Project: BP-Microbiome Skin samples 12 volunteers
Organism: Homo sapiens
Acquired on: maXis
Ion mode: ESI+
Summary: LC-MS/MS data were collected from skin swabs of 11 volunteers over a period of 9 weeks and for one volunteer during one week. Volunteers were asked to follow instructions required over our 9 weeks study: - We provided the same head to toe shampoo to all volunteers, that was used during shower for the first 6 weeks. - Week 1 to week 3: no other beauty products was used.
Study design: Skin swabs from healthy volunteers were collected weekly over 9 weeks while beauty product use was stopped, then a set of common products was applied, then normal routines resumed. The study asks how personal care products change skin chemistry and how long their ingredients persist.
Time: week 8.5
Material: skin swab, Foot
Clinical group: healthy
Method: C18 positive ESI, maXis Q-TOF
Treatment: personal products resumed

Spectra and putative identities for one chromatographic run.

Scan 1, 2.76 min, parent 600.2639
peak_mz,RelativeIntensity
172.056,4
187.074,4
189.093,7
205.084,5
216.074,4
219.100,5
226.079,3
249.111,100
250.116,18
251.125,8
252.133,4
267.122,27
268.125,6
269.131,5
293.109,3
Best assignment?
C28H38O13, [M+NH4]+: Lyoniresinol 9'-glucoside or an isomer (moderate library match). COc1cc(C2c3c(cc(OC)c(O)c3OC)CC(CO)C2COC2OC(CO)C(O)C(O)C2O)cc(OC)c1O Alternative with the same formula: COc1cc(C2c3c(cc(OC)c(O)c3OC)CC(COC3OC(CO)C(O)C(O)C3O)C2CO)cc(OC)c1O. Class: Lignans, neolignans and related compounds / Lignan glycosides.
Peak formulas, by exact mass: 267.122 C14H19O5+; 249.111 C14H17O4+; 219.100 C13H15O3+; 187.074 C12H11O2+

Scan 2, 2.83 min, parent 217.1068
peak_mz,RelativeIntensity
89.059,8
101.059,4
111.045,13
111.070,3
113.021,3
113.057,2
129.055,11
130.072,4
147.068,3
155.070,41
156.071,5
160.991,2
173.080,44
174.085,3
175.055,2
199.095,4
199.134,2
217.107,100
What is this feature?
Composition C10H17O5+; not identified further. Estimated probability 0.99.
Peak formulas, by exact mass: 217.107 C10H17O5+ precursor; 199.095 C10H15O4+ (H2O lost); 173.080 C8H13O4+ (C2H4O lost); 155.070 C8H11O3+ (C2H6O2 lost); 129.055 C6H9O3+ (C4H8O2 lost); 111.045 C6H7O2+ (C4H10O3 lost); 101.059 C5H9O2+ (C5H8O3 lost); 89.059 C4H9O2+ (C6H8O3 lost)

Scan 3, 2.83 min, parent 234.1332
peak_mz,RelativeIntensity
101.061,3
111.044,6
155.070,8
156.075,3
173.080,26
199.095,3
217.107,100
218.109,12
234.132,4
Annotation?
Composition C10H20NO5+; not identified further. Estimated probability 1.00.
Peak formulas, by exact mass: 234.132 C10H20NO5+ precursor; 217.107 C10H17O5+ (NH3 lost); 173.080 C8H13O4+ (C2H7NO lost); 155.070 C8H11O3+ (C2H9NO2 lost); 111.044 C6H7O2+ (C4H13NO3 lost)

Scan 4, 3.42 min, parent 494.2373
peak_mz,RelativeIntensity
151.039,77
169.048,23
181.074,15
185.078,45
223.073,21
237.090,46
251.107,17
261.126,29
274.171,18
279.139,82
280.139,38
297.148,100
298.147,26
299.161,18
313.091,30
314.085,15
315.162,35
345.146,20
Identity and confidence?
Composition C25H36NO9+; not identified further. Estimated probability 1.00.
Peak formulas, by exact mass: 345.146 C23H21O3+ (C2H15NO6 lost); 314.085 C13H16NO8+ (C12H20O lost); 313.091 C14H17O8+ (C11H19NO lost); 299.161 C19H23O3+ (C6H13NO6 lost); 298.147 C11H24NO8+ (C14H12O lost); 297.148 C19H21O3+ (C6H15NO6 lost); 280.139 C11H22NO7+; 261.126 C19H17O+; 251.107 C17H15O2+; 237.090 C16H13O2+; 223.073 C15H11O2+; 169.048 C8H9O4+; 151.039 C8H7O3+

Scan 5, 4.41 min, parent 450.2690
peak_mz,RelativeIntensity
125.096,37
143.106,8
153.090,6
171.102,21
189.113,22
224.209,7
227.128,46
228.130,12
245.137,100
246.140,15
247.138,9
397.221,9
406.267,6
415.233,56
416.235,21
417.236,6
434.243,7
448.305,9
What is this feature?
Ion formula probably C21H40NO9+.
Peak formulas, by exact mass: 415.233 C21H35O8+ (H2O + NH3 lost); 397.221 C21H33O7+ (2 H2O + NH3 lost); 245.137 C12H21O5+; 227.128 C12H19O4+; 189.113 C9H17O4+; 171.102 C9H15O3+; 153.090 C9H13O2+; 143.106 C8H15O2+; 125.096 C8H13O+

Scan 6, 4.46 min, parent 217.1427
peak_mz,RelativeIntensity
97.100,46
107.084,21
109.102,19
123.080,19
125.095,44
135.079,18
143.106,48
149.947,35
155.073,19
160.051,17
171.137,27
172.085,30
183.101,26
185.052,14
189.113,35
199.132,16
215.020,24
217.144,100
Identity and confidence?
Ion formula probably C11H21O4+. Estimated probability 0.85.
Peak formulas, by exact mass: 217.144 C11H21O4+ precursor; 199.132 C11H19O3+ (H2O lost); 189.113 C9H17O4+ (C2H4 lost); 183.101 C10H15O3+ (CH6O lost); 171.137 C10H19O2+ (CH2O2 lost); 143.106 C8H15O2+ (C3H6O2 lost); 135.079 C9H11O+ (C2H10O3 lost); 125.095 C8H13O+ (C3H8O3 lost); 123.080 C8H11O+ (C3H10O3 lost); 109.102 C8H13+ (C3H8O4 lost); 107.084 C8H11+ (C3H10O4 lost); 97.100 C7H13+ (C4H8O4 lost)

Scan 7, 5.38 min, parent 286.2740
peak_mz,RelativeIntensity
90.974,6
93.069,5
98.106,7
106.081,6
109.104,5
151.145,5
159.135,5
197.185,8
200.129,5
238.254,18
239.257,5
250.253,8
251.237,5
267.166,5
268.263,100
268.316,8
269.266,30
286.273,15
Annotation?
Likely formula C17H35NO2 ([M+H]+, ion C17H36NO2+). Estimated probability 0.93.
Peak formulas, by exact mass: 286.273 C17H36NO2+ precursor; 268.263 C17H34NO+ (H2O lost); 251.237 C17H31O+ (H2O + NH3 lost); 250.253 C17H32N+ (2 H2O lost); 238.254 C16H32N+ (CH4O2 lost); 93.069 C7H9+ (C10H27NO2 lost)

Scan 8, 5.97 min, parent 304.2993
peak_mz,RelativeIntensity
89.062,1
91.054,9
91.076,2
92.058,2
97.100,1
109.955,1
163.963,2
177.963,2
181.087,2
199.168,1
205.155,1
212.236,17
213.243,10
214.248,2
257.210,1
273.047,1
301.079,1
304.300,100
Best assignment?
Composition C21H38N+; not identified further. Estimated probability 1.00.
Peak formulas, by exact mass: 304.300 C21H38N+ precursor; 212.236 C14H30N+ (C7H8 lost); 97.100 C7H13+; 91.054 C7H7+

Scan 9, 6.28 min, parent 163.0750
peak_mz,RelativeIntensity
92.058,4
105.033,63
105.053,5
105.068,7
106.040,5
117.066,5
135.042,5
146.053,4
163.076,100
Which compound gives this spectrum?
Composition C10H11O2+; not identified further. May be an in-source fragment. Estimated probability 1.00.
Peak formulas, by exact mass: 163.076 C10H11O2+ precursor; 105.033 C7H5O+ (C3H6O lost)

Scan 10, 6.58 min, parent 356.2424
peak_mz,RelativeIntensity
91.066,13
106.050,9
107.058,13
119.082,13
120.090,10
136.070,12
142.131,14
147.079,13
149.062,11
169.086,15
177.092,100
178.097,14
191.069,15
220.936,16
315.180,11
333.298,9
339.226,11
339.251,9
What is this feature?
[M+NH4]+ of C19H30O5: Piperonyl butoxide, CCCCOCCOCCOCc1cc2c(cc1CCC)OCO2, or an isomer much like it. Likely class: Benzodioxoles. Estimated probability 0.96.
Peak formulas, by exact mass: 191.069 C11H11O3+ (C8H23NO2 lost); 177.092 C11H13O2+ (C8H21NO3 lost); 169.086 C9H13O3+ (C10H21NO2 lost); 147.079 C10H11O+
Chance of each structure for C19H30O5 [M+NH4]+: Piperonyl butoxide, CCCCOCCOCCOCc1cc2c(cc1CCC)OCO2: 44%; other: 56%

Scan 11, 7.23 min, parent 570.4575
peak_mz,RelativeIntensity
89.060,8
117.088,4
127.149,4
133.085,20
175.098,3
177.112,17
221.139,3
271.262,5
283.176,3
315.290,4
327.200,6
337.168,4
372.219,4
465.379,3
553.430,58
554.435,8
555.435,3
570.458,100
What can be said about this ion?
Likely formula C29H60O9 ([M+NH4]+, ion C29H64NO9+). Estimated probability 0.92.
Peak formulas, by exact mass: 570.458 C29H64NO9+ precursor; 553.430 C29H61O9+ (NH3 lost); 465.379 C25H53O7+ (C4H11NO2 lost); 372.219 C15H34NO9+ (C14H30 lost); 327.200 C14H31O8+; 283.176 C12H27O7+; 271.262 C17H35O2+; 221.139 C10H21O5+; 177.112 C8H17O4+; 133.085 C6H13O3+; 127.149 C9H19+; 89.060 C4H9O2+
Chance of each structure for C29H60O9 [M+NH4]+: CCCCCCCCCCCCCOCCOCCOCCOCCOCCOCCOCCOCCO: 33%; CC(C)CCCCCCCCCCOCCOCCOCCOCCOCCOCCOCCOCCO: 7%; other: 60%

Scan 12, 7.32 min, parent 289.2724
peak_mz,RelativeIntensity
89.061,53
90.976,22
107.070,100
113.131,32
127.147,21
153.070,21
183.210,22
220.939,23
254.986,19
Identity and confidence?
Likely formula C17H36O3 ([M+H]+, ion C17H37O3+). Estimated probability 0.93.
Peak formulas, by exact mass: 183.210 C13H27+ (C4H10O3 lost); 127.147 C9H19+ (C8H18O3 lost); 113.131 C8H17+ (C9H20O3 lost); 107.070 C4H11O3+ (C13H26 lost)
Chance of each structure for C17H36O3 [M+H]+: 2-(2-tridecoxyethoxy)ethanol, CCCCCCCCCCCCCOCCOCCO: 39%; 2-[2-(11-methyldodecoxy)ethoxy]ethanol, CC(C)CCCCCCCCCCOCCOCCO: 4%; other: 57%

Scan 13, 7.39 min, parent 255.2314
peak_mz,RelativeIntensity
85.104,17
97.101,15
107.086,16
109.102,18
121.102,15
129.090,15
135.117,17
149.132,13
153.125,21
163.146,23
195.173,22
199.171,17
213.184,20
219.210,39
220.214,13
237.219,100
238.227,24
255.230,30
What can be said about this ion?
Composition C16H31O2+; not identified further. Estimated probability 1.00.
Peak formulas, by exact mass: 255.230 C16H31O2+ precursor; 237.219 C16H29O+ (H2O lost); 219.210 C16H27+ (2 H2O lost); 213.184 C13H25O2+ (C3H6 lost); 195.173 C13H23O+ (C3H8O lost); 135.117 C10H15+ (C6H16O2 lost); 129.090 C7H13O2+ (C9H18 lost); 121.102 C9H13+ (C7H18O2 lost); 109.102 C8H13+ (C8H18O2 lost); 107.086 C8H11+ (C8H20O2 lost); 97.101 C7H13+ (C9H18O2 lost)
Chance of each structure for C16H30O2 [M+H]+: 5-hexadecanolide, CCCCCCCCCCCC1CCCC(=O)O1: 13%; other: 87%

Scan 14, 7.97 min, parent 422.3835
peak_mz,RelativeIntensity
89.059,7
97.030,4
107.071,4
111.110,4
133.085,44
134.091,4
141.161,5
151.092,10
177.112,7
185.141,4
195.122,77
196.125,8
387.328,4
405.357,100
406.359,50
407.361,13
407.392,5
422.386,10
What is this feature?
Likely formula C23H48O5 ([M+NH4]+, ion C23H52NO5+). Likely class: Organooxygen compounds. Estimated probability 0.95.
Peak formulas, by exact mass: 422.386 C23H52NO5+ precursor; 405.357 C23H49O5+ (NH3 lost); 195.122 C8H19O5+; 107.071 C4H11O3+; 97.030 C5H5O2+
Chance of each structure for C23H48O5 [M+NH4]+: 2-[2-[2-(2-pentadecoxyethoxy)ethoxy]ethoxy]ethanol, CCCCCCCCCCCCCCCOCCOCCOCCOCCO: 46%; CC(C)CCCC(C)CCCC(C)CCOCCOCCOCCOCCO: 3%; other: 51%
